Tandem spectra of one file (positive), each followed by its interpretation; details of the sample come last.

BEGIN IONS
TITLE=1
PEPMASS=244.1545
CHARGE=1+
69.0702 55 C5H9+
81.0701 41 C6H9+
93.0700 118 C7H9+
95.0856 137 C7H11+
97.0649 98 C6H9O+
99.0441 53 C5H7O2+
101.0598 89 C5H9O2+
107.0857 182 C8H11+
109.0650 284 C7H9O+
111.0443 43 C6H7O2+
111.0806 94 C7H11O+
113.0598 73 C6H9O2+
121.1014 865
122.1047 96
123.0807 717
123.1170 53 C9H15+
124.0841 63
125.0964 74 C8H13O+
131.0859 44 C10H11+
135.0807 44 C9H11O+
135.1172 44 C10H15+
137.0965 52 C9H13O+
139.1122 179 C9H15O+
147.1171 60 C11H15+ (loss of CH7NO4)
149.0964 625 C10H13O+ (loss of C2H9NO3)
150.0997 72
153.1277 49 C10H17O+ (loss of C2H5NO3)
163.1118 117 C11H15O+ (loss of CH7NO3)
167.1069 999 C10H15O2+ (loss of C2H7NO2)
168.1102 110
169.0861 284 C9H13O3+ (loss of C3H9NO)
181.1227 112 C11H17O2+ (loss of CH5NO2)
185.1176 82 C10H17O3+ (loss of C2H5NO)
191.1071 60 C12H15O2+ (loss of 2 H2O + NH3)
209.1175 75 C12H17O3+ (loss of H2O + NH3)
211.1333 49
END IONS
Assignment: Ion formula C12H22NO4+; adduct and structure open. RT 169 s.

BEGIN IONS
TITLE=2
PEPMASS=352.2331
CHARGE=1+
55.0548 192 C4H7+
57.0340 127 C3H5O+
59.0496 250 C3H7O+
67.0546 81 C5H7+
69.0703 186 C5H9+
71.0495 167 C4H7O+
73.0651 119 C4H9O+
79.0545 99 C6H7+
81.0701 116 C6H9+
85.0285 100 C4H5O2+
85.0649 85 C5H9O+
89.0598 86 C4H9O2+
93.0700 87 C7H9+
95.0856 375 C7H11+
97.0649 999 C6H9O+
98.0683 67
99.0442 372 C5H7O2+
101.0598 601 C5H9O2+
109.0650 169 C7H9O+
111.0442 91 C6H7O2+
111.0806 176 C7H11O+
113.0599 591 C6H9O2+
115.0756 184 C6H11O2+
117.0548 94 C5H9O3+
121.1015 71
123.0807 400
125.0600 107 C7H9O2+
131.0706 430 C6H11O3+
137.0966 123 C9H13O+
139.0757 66 C8H11O2+
141.0914 68 C8H13O2+
149.0600 79 C9H9O2+
155.1071 66 C9H15O2+
171.1017 79 C9H15O3+
197.1178 88
352.2330 120 C16H34NO7+ precursor
END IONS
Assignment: Ion C16H34NO7+, likely [M+NH4]+ of C16H30O7; structure open. Class: Organooxygen compounds. RT 170 s.

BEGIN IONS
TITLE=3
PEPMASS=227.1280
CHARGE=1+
69.0702 81 C5H9+
81.0701 106 C6H9+
90.9768 110
93.0700 136 C7H9+
95.0856 186 C7H11+
97.0649 196 C6H9O+
99.0441 91 C5H7O2+
100.1122 262
107.0857 255 C8H11+
109.0650 442 C7H9O+
109.1013 72 C8H13+
111.0443 145 C6H7O2+
111.0807 150 C7H11O+
113.0599 228 C6H9O2+
119.0858 72 C9H11+
121.1014 731
123.0807 999
123.1170 86 C9H15+
124.0842 96
125.0964 122 C8H13O+
135.0808 120 C9H11O+ (loss of C3H8O3)
139.1121 129 C9H15O+ (loss of C3H4O3)
145.1015 80 C11H13+ (loss of CH6O4)
147.1171 69 C11H15+ (loss of CH4O4)
149.0964 390 C10H13O+ (loss of C2H6O3)
151.0755 103 C9H11O2+ (loss of C3H8O2)
151.1120 95 C10H15O+ (loss of C2H4O3)
163.1118 213 C11H15O+ (loss of CH2O2 + H2O)
166.0945 72
167.1069 411 C10H15O2+ (loss of C2H4O2)
169.0861 324 C9H13O3+ (loss of C3H6O)
181.1226 99 C11H17O2+ (loss of CH2O2)
191.1071 90 C12H15O2+ (loss of 2 H2O)
209.1174 124 C12H17O3+ (loss of H2O)
209.1649 77
227.1276 73 C12H19O4+ precursor
END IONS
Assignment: Ion formula C12H19O4+; adduct and structure open. RT 170 s.

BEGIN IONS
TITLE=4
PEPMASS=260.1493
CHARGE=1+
83.0493 80 C5H7O+
93.0698 71 C7H9+
95.0856 710 C7H11+
97.0649 350 C6H9O+
99.0805 154 C6H11O+
107.0856 85 C8H11+
109.0650 192 C7H9O+
109.1014 168 C8H13+
111.0442 198 C6H7O2+
113.0599 329 C6H9O2+
115.0755 192 C6H11O2+
117.0548 115 C5H9O3+
119.0857 152 C9H11+
121.1014 412
123.0807 999
123.1170 254 C9H15+
124.0841 98
125.0600 229 C7H9O2+
127.0756 131 C7H11O2+
137.0965 329 C9H13O+
139.1121 235 C9H15O+
147.0807 188 C10H11O+
147.1170 78 C11H15+
149.0963 162 C10H13O+
165.0912 621 C10H13O2+ (loss of C2H9NO3)
167.0705 133 C9H11O3+ (loss of C3H11NO2)
167.1068 740 C10H15O2+ (loss of C2H7NO3)
169.0861 169 C9H13O3+ (loss of C3H9NO2)
179.1069 190 C11H15O2+ (loss of CH7NO3)
183.1020 629 C10H15O3+ (loss of C2H7NO2)
184.1054 83
185.1176 106 C10H17O3+ (loss of C2H5NO2)
189.1279 70
207.1383 121
225.1124 92 C12H17O4+ (loss of H2O + NH3)
227.1279 145
END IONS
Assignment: Ion C12H22NO5+, likely [M+NH4]+ of C12H18O5; structure open. RT 172 s.

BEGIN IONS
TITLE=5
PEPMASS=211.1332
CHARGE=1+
81.0701 148 C6H9+
83.0493 246 C5H7O+
85.0286 163 C4H5O2+
93.0700 350 C7H9+
95.0492 155 C6H7O+
95.0856 204 C7H11+
97.0649 410 C6H9O+
107.0857 512 C8H11+
109.0650 497 C7H9O+
109.1014 404 C8H13+
111.0443 140 C6H7O2+
111.0806 587 C7H11O+
113.0599 180 C6H9O2+ (loss of C6H10O)
115.0756 226 C6H11O2+ (loss of C6H8O)
119.0858 279 C9H11+ (loss of C3H8O3)
121.1015 265
123.0807 464
123.1171 309 C9H15+ (loss of C3H4O3)
125.0964 175 C8H13O+ (loss of C4H6O2)
133.1016 171 C10H13+ (loss of C2H6O3)
135.0808 321 C9H11O+ (loss of C3H8O2)
137.0966 334 C9H13O+ (loss of C3H6O2)
139.0758 120 C8H11O2+ (loss of C4H8O)
147.1172 402 C11H15+ (loss of CH2O2 + H2O)
149.0964 318 C10H13O+ (loss of C2H6O2)
151.0757 293 C9H11O2+ (loss of C3H8O)
151.1120 999 C10H15O+ (loss of C2H4O2)
153.0549 350 C8H9O3+ (loss of C4H10)
153.0912 338 C9H13O2+ (loss of C3H6O)
165.0914 153 C10H13O2+ (loss of C2H6O)
165.1275 140 C11H17O+ (loss of CH2O2)
167.1070 124 C10H15O2+ (loss of C2H4O)
175.1122 196 C12H15O+ (loss of 2 H2O)
177.0914 235 C11H13O2+ (loss of CH6O)
193.1228 344 C12H17O2+ (loss of H2O)
195.1021 218 C11H15O3+ (loss of CH4)
END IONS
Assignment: Ion formula C12H19O3+; adduct and structure open. RT 173 s.

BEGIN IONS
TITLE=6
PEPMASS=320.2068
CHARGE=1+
55.0547 196 C4H7+
57.0340 222 C3H5O+
59.0496 335 C3H7O+
69.0702 145 C5H9+
71.0495 409 C4H7O+
74.0967 250
81.0700 230 C6H9+
83.0493 229 C5H7O+
85.0286 586 C4H5O2+
85.0649 192 C5H9O+
93.0700 152 C7H9+
95.0856 376 C7H11+
97.0649 826 C6H9O+
97.1013 142 C7H13+
99.0442 999 C5H7O2+
99.0805 892 C6H11O+
101.0599 843 C5H9O2+
109.0650 550 C7H9O+
111.0443 209 C6H7O2+
111.0807 415 C7H11O+
113.0599 562 C6H9O2+
115.0756 454 C6H11O2+
121.1014 253
123.0807 824
125.0601 732 C7H9O2+
125.0963 184 C8H13O+
127.0757 246 C7H11O2+
131.0706 436 C6H11O3+
137.0965 189 C9H13O+
139.0758 236 C8H11O2+
139.1123 175 C9H15O+
141.0914 299 C8H13O2+
157.0861 215 C8H13O3+
159.0653 226 C7H11O4+
169.0861 476 C9H13O3+
170.0895 141
END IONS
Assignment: Ion formula C15H30NO6+; adduct and structure open. RT 175 s.

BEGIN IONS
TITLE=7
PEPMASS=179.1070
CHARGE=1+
55.0547 42 C4H7+
73.0287 55 C3H5O2+
79.0545 42 C6H7+
81.0702 44 C6H9+ (loss of C5H6O2)
83.0494 51 C5H7O+ (loss of C6H8O)
89.0599 90
93.0700 135 C7H9+ (loss of C4H6O2)
95.0856 196 C7H11+ (loss of C4H4O2)
99.0442 57 C5H7O2+ (loss of C6H8)
101.0963 44
105.0701 65 C8H9+ (loss of C3H6O2)
107.0704 65
107.0857 160 C8H11+ (loss of C3H4O2)
109.0649 39
109.1014 90 C8H13+ (loss of C3H2O2)
111.9686 218
119.0857 115 C9H11+ (loss of C2H4O2)
121.0650 266 C8H9O+ (loss of C3H6O)
121.1015 278
123.0807 999
123.1171 47 C9H15+ (loss of C2O2)
129.9794 65
133.1015 180 C10H13+ (loss of CH2O2)
135.0808 137 C9H11O+ (loss of C2H4O)
135.1173 170 C10H15+ (loss of CO2)
136.0888 76
137.0602 48 C8H9O2+ (loss of C3H6)
137.0965 714 C9H13O+ (loss of C2H2O)
138.0998 75
139.0757 120 C8H11O2+ (loss of C3H4)
139.9636 45
151.0759 46 C9H11O2+ (loss of C2H4)
151.1120 99 C10H15O+ (loss of CO)
161.0963 166 C11H13O+ (loss of H2O)
163.0755 79 C10H11O2+ (loss of CH4)
179.1070 586 C11H15O2+ precursor
END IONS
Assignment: Ion formula C11H15O2+; adduct and structure open. RT 176 s.

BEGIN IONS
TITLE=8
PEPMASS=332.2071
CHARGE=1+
74.0967 59
81.0701 35
83.0493 52 C5H7O+
85.0286 62 C4H5O2+
93.0700 52 C7H9+
95.0856 41 C7H11+
97.0649 244 C6H9O+
99.0442 151 C5H7O2+
101.0599 158 C5H9O2+
107.0857 49 C8H11+
109.0650 428 C7H9O+
111.0443 70 C6H7O2+
111.0807 173 C7H11O+
113.0599 321 C6H9O2+
115.0756 180 C6H11O2+
121.1014 55
123.0807 202
125.0601 54 C7H9O2+
125.0965 76 C8H13O+
127.0393 38
127.0756 64 C7H11O2+
131.0707 47 C6H11O3+
139.0757 53 C8H11O2+
141.0914 52 C8H13O2+
153.0913 115 C9H13O2+
157.0862 39
169.0862 999 C9H13O3+
170.0895 97
171.1017 79 C9H15O3+
181.0863 36
183.1022 42 C10H15O3+
191.1435 39
279.1593 43 C16H23O4+ (loss of 2 H2O + NH3)
297.1697 89 C16H25O5+ (loss of H2O + NH3)
299.1492 48
315.1807 52 C16H27O6+ (loss of NH3)
END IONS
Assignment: Ion formula C16H30NO6+; adduct and structure open. RT 176 s.

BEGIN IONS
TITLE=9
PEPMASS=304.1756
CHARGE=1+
59.0496 69 C3H7O+
74.0968 70
81.0701 85 C6H9+
83.0493 71 C5H7O+
85.0650 131 C5H9O+
93.0699 69 C7H9+
95.0856 108 C7H11+
97.0649 322 C6H9O+
99.0442 215 C5H7O2+
101.0598 353 C5H9O2+
109.0650 415 C7H9O+
111.0443 250 C6H7O2+
111.0806 111 C7H11O+
113.0599 213 C6H9O2+
115.0756 96 C6H11O2+
121.1015 336
123.0807 533
123.1171 158 C9H15+
125.0601 89 C7H9O2+
127.0756 135 C7H11O2+
139.1121 223 C9H15O+
141.0913 72 C8H13O2+
145.1014 69 C11H13+
149.0963 241 C10H13O+
151.0757 76 C9H11O2+
163.1118 146 C11H15O+
167.1069 640 C10H15O2+
168.1104 71
169.0862 999 C9H13O3+
170.0894 102
173.0965 96 C12H13O+
191.1071 355 C12H15O2+
209.1175 238 C12H17O3+ (loss of C2H9NO3)
227.1278 108 C12H19O4+ (loss of C2H7NO2)
251.1280 81 C14H19O4+ (loss of 2 H2O + NH3)
269.1385 279 C14H21O5+ (loss of H2O + NH3)
END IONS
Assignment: Ion C14H26NO6+, likely [M+NH4]+ of C14H22O6; structure open. RT 177 s.

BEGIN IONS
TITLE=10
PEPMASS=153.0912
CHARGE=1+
55.0548 41 C4H7+ (loss of C5H6O2)
67.0546 154 C5H7+ (loss of C4H6O2)
69.0702 85 C5H9+ (loss of C4H4O2)
72.9374 117
79.0545 72 C6H7+ (loss of C3H6O2)
81.0701 105 C6H9+ (loss of C3H4O2)
83.0493 43 C5H7O+ (loss of C4H6O)
85.0649 35
90.9477 47
91.0544 58 C7H7+ (loss of C2H6O2)
93.0700 372 C7H9+ (loss of C2H4O2)
95.0492 207 C6H7O+ (loss of C3H6O)
95.0856 446 C7H11+ (loss of C2H2O2)
97.0649 138 C6H9O+ (loss of C3H4O)
102.0221 102
107.0009 47
107.0857 250 C8H11+ (loss of CH2O2)
108.0447 40
108.0891 47
109.0650 160 C7H9O+ (loss of C2H4O)
109.1014 568 C8H13+ (loss of CO2)
111.0443 64 C6H7O2+ (loss of C3H6)
111.0807 999 C7H11O+ (loss of C2H2O)
112.0840 85
113.0599 43 C6H9O2+ (loss of C3H4)
113.0962 41
113.9639 335
125.0964 190 C8H13O+ (loss of CO)
126.0552 80
130.0172 190
131.9747 87
135.0809 119 C9H11O+ (loss of H2O)
135.1173 42
137.0965 113
149.9619 57
153.0912 240 C9H13O2+ precursor
END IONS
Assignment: Ion formula C9H13O2+; adduct and structure open. RT 177 s.

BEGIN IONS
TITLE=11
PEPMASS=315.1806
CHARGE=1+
74.0967 216
81.0701 98 C6H9+
93.0700 71 C7H9+
95.0856 109 C7H11+
97.0649 261 C6H9O+
99.0441 106 C5H7O2+
101.0599 173 C5H9O2+
107.0857 107 C8H11+
109.0650 615 C7H9O+
111.0443 282 C6H7O2+
111.0806 255 C7H11O+
113.0599 440 C6H9O2+
115.0757 118 C6H11O2+
121.1015 95
123.0807 305
125.0600 142 C7H9O2+
125.0964 101 C8H13O+
127.0757 110 C7H11O2+
139.0760 85 C8H11O2+
141.0913 69 C8H13O2+
153.0549 123 C8H9O3+
153.0912 120 C9H13O2+
155.0705 563 C8H11O3+
169.0862 999 C9H13O3+
170.0893 101
171.1020 75 C9H15O3+
193.1231 95 C12H17O2+
203.1071 90 C13H15O2+
217.1223 86 C14H17O2+ (loss of C2H10O4)
223.0970 70
235.1330 121 C14H19O3+ (loss of C2H8O3)
239.1279 114 C13H19O4+ (loss of C3H8O2)
253.1437 157 C14H21O4+ (loss of C2H6O2)
263.1280 135 C15H19O4+ (loss of CH8O2)
281.1385 176 C15H21O5+ (loss of CH6O)
299.1491 245 C15H23O6+ (loss of CH4)
END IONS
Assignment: Best ion formula, uncertain: C16H27O6+. RT 178 s.

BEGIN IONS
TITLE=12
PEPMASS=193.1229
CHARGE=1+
69.0338 47 C4H5O+
81.0701 47 C6H9+
85.0649 312 C5H9O+
87.0442 41 C4H7O2+
89.0597 119
93.0699 68 C7H9+
95.0492 49 C6H7O+ (loss of C6H10O)
95.0856 106 C7H11+ (loss of C5H6O2)
105.0700 56 C8H9+ (loss of C4H8O2)
107.0856 161 C8H11+ (loss of C4H6O2)
109.0650 355 C7H9O+ (loss of C5H8O)
109.1013 37
111.0807 74 C7H11O+ (loss of C5H6O)
119.0495 47 C8H7O+ (loss of C4H10O)
119.0858 107 C9H11+ (loss of C3H6O2)
121.1016 74
123.0807 54
123.1170 40 C9H15+ (loss of C3H2O2)
133.0862 33
133.1016 86 C10H13+ (loss of C2H4O2)
135.0446 83 C8H7O2+ (loss of C4H10)
135.0808 999 C9H11O+ (loss of C3H6O)
135.1172 276 C10H15+ (loss of C2H2O2)
136.0843 100
137.0601 46 C8H9O2+ (loss of C4H8)
137.0965 96 C9H13O+ (loss of C3H4O)
147.1172 191 C11H15+ (loss of CH2O2)
149.0602 75 C9H9O2+ (loss of C3H8)
149.0964 70 C10H13O+ (loss of C2H4O)
151.1119 147 C10H15O+ (loss of C2H2O)
153.0916 75 C9H13O2+ (loss of C3H4)
157.1015 85 C12H13+ (loss of 2 H2O)
175.1120 262 C12H15O+ (loss of H2O)
176.1156 47
177.0913 42 C11H13O2+ (loss of CH4)
193.1228 162 C12H17O2+ precursor
END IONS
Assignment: Ion formula C12H17O2+; adduct and structure open. RT 178 s.

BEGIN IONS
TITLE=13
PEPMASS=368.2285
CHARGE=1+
55.0548 336 C4H7+
57.0340 260 C3H5O+
59.0496 543 C3H7O+
67.0546 174 C5H7+
69.0703 154 C5H9+
71.0495 188 C4H7O+
73.0651 446 C4H9O+
74.0968 194
79.0545 137 C6H7+
85.0287 186 C4H5O2+
93.0700 217 C7H9+
95.0493 292 C6H7O+
95.0856 282 C7H11+
97.0649 964 C6H9O+
99.0441 782 C5H7O2+
101.0599 782 C5H9O2+
107.0856 145 C8H11+
109.0651 240 C7H9O+
111.0442 135 C6H7O2+
111.0807 460 C7H11O+
113.0599 440 C6H9O2+
115.0756 200 C6H11O2+
121.1015 220
123.0419 219
123.0807 999
125.0601 211 C7H9O2+
127.0756 131 C7H11O2+
131.0707 699 C6H11O3+
137.0966 282 C9H13O+
139.0759 188 C8H11O2+
165.0909 160 C10H13O2+
169.0863 131 C9H13O3+
181.0846 228
223.0939 168
237.1095 202
295.1524 171
END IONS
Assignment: Ion C16H34NO8+, likely [M+NH4]+ of C16H30O8; structure open. RT 179 s.

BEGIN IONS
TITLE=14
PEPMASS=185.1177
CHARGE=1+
57.0340 210 C3H5O+
59.0496 61 C3H7O+
69.0702 62 C5H9+
71.0495 72 C4H7O+
72.0811 95
79.0545 64 C6H7+
81.0701 261 C6H9+
83.0493 47 C5H7O+
83.0857 59 C6H11+
84.9598 165
85.0649 50 C5H9O+
93.0700 67 C7H9+ (loss of C3H8O3)
97.0649 100 C6H9O+ (loss of C4H8O2)
98.0965 51
99.0805 999 C6H11O+ (loss of C4H6O2)
100.0840 60
102.9703 53
107.0857 174 C8H11+ (loss of C2H6O3)
109.0650 484 C7H9O+ (loss of C3H8O2)
109.1014 54 C8H13+ (loss of C2H4O3)
111.0442 65 C6H7O2+ (loss of C4H10O)
111.0806 143 C7H11O+ (loss of C3H6O2)
113.0599 400 C6H9O2+ (loss of C4H8O)
113.1074 46
117.9799 108
121.1014 181
123.0807 121
123.1171 73 C9H15+ (loss of CH2O3)
124.0840 59
125.0601 59 C7H9O2+ (loss of C3H8O)
125.0964 139 C8H13O+ (loss of C2H4O2)
127.0757 832 C7H11O2+ (loss of C3H6O)
139.1122 150 C9H15O+ (loss of CH2O2)
149.0965 53 C10H13O+ (loss of 2 H2O)
162.0076 48
167.1071 101 C10H15O2+ (loss of H2O)
END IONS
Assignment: Ion C10H17O3+, likely [M+H]+ of C10H16O3; structure open. RT 179 s.

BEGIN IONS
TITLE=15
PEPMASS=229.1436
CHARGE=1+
59.0496 99 C3H7O+
67.0546 63 C5H7+
69.0339 72 C4H5O+
81.0701 175 C6H9+
83.0857 145 C6H11+
85.0649 334 C5H9O+
93.0699 64 C7H9+
95.0856 196 C7H11+
97.0285 84 C5H5O2+
107.0857 601 C8H11+
109.0650 712 C7H9O+
109.1013 104 C8H13+
111.0443 73 C6H7O2+
111.0806 71 C7H11O+
113.0598 162 C6H9O2+
123.0807 235
123.1171 704 C9H15+
124.1205 72
125.0964 291 C8H13O+
135.0808 999 C9H11O+ (loss of C3H10O3)
136.0842 110
143.1070 164 C8H15O2+ (loss of C4H6O2)
147.1171 219 C11H15+ (loss of CH6O4)
151.1119 104 C10H15O+ (loss of C2H6O3)
153.0912 70 C9H13O2+ (loss of C3H8O2)
157.1014 64 C12H13+ (loss of H8O4)
165.1276 319 C11H17O+ (loss of CH2O2 + H2O)
169.0861 125 C9H13O3+ (loss of C3H8O)
171.1019 71 C9H15O3+ (loss of C3H6O)
175.1121 400 C12H15O+ (loss of 3 H2O)
177.0913 102 C11H13O2+ (loss of CH8O2)
183.1384 180 C11H19O2+ (loss of CH2O2)
193.1229 687 C12H17O2+ (loss of 2 H2O)
194.1263 86
211.1332 91 C12H19O3+ (loss of H2O)
213.1125 88 C11H17O4+ (loss of CH4)
END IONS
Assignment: Ion formula C12H21O4+; adduct and structure open. RT 181 s.

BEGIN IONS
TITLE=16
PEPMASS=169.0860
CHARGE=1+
67.0546 31
69.0703 64 C5H9+
79.0545 56 C6H7+ (loss of C3H6O3)
81.0701 415 C6H9+ (loss of C3H4O3)
83.0857 37
93.0700 48 C7H9+ (loss of C2H4O3)
95.0492 33
95.0856 104 C7H11+ (loss of C2H2O3)
100.1122 81
107.0857 62 C8H11+ (loss of CH2O3)
109.0650 999 C7H9O+ (loss of C2H4O2)
109.1014 81
110.0683 96
111.0443 170 C6H7O2+ (loss of C3H6O)
111.0806 168 C7H11O+ (loss of C2H2O2)
113.0599 98 C6H9O2+ (loss of C3H4O)
123.0807 711
123.1171 117
124.0842 67
124.1124 51
125.0964 62 C8H13O+ (loss of CO2)
125.1077 114
127.0756 75 C7H11O2+ (loss of C2H2O)
128.0194 33
140.1313 43
141.0913 42 C8H13O2+ (loss of CO)
146.0302 32
151.0757 32
151.1121 34
169.0862 119 C9H13O3+ precursor
END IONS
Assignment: Ion formula C9H13O3+; adduct and structure open. RT 181 s.

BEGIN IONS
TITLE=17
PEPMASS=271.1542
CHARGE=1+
59.0496 288 C3H7O+
93.0700 266 C7H9+
95.0856 384 C7H11+
97.0649 751 C6H9O+
99.0441 344 C5H7O2+
101.0599 472 C5H9O2+
107.0857 264 C8H11+
109.0650 505 C7H9O+
111.0443 760 C6H7O2+
111.0806 321 C7H11O+
113.0599 597 C6H9O2+
115.0756 346 C6H11O2+
121.1014 342
123.0807 999
123.1170 200 C9H15+
125.0603 210 C7H9O2+
125.0965 270 C8H13O+
131.0707 271 C6H11O3+
137.0966 198 C9H13O+
139.0760 214 C8H11O2+
149.0963 222 C10H13O+
153.0913 201 C9H13O2+
165.0912 200 C10H13O2+
167.1067 255 C10H15O2+
175.1120 192 C12H15O+ (loss of C2H8O4)
177.0918 206 C11H13O2+ (loss of C3H10O3)
179.1069 277 C11H15O2+ (loss of C3H8O3)
193.1227 193 C12H17O2+ (loss of C2H6O3)
195.1021 373 C11H15O3+ (loss of C3H8O2)
207.1385 293 C13H19O2+ (loss of CH2O2 + H2O)
217.1224 208 C14H17O2+ (loss of 3 H2O)
226.1591 258
235.1330 262 C14H19O3+ (loss of 2 H2O)
237.1122 266 C13H17O4+ (loss of CH6O)
253.1437 328 C14H21O4+ (loss of H2O)
255.1229 193 C13H19O5+ (loss of CH4)
END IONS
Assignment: Ion formula C14H23O5+; adduct and structure open. RT 182 s.

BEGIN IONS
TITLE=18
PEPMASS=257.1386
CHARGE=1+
93.0700 189 C7H9+
95.0857 491 C7H11+
97.0650 639 C6H9O+
99.0443 351 C5H7O2+
101.0599 327 C5H9O2+
107.0858 450 C8H11+
109.0651 221 C7H9O+
109.1014 211 C8H13+
111.0443 433 C6H7O2+
111.0807 420 C7H11O+
113.0599 499 C6H9O2+
119.0859 229 C9H11+
121.1015 828
123.0808 871
123.1172 232 C9H15+
125.0601 216 C7H9O2+
125.0965 232 C8H13O+
133.1015 204 C10H13+
135.0809 313 C9H11O+
135.1173 456 C10H15+
137.0966 999 C9H13O+
139.0758 314 C8H11O2+
153.0913 232 C9H13O2+
163.0757 191 C10H11O2+ (loss of C3H10O3)
163.1120 450 C11H15O+ (loss of C2H6O4)
167.0706 235 C9H11O3+ (loss of C4H10O2)
177.1278 206 C12H17O+ (loss of CH4O4)
179.1069 251 C11H15O2+ (loss of C2H6O3)
181.0863 624 C10H13O3+ (loss of C3H8O2)
181.1227 465 C11H17O2+ (loss of C2H4O3)
183.1021 484 C10H15O3+ (loss of C3H6O2)
193.1230 255 C12H17O2+ (loss of CH2O2 + H2O)
223.0967 208 C12H15O4+ (loss of CH6O)
223.1335 276
239.1281 197 C13H19O4+ (loss of H2O)
241.1073 235 C12H17O5+ (loss of CH4)
END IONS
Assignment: Ion formula C13H21O5+; adduct and structure open. RT 183 s.

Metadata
Sample origin: Mus musculus
Acquired on: Q Exactive
Material: feces
Dataset: Mono-Colonized GF Reporter Mice
MassIVE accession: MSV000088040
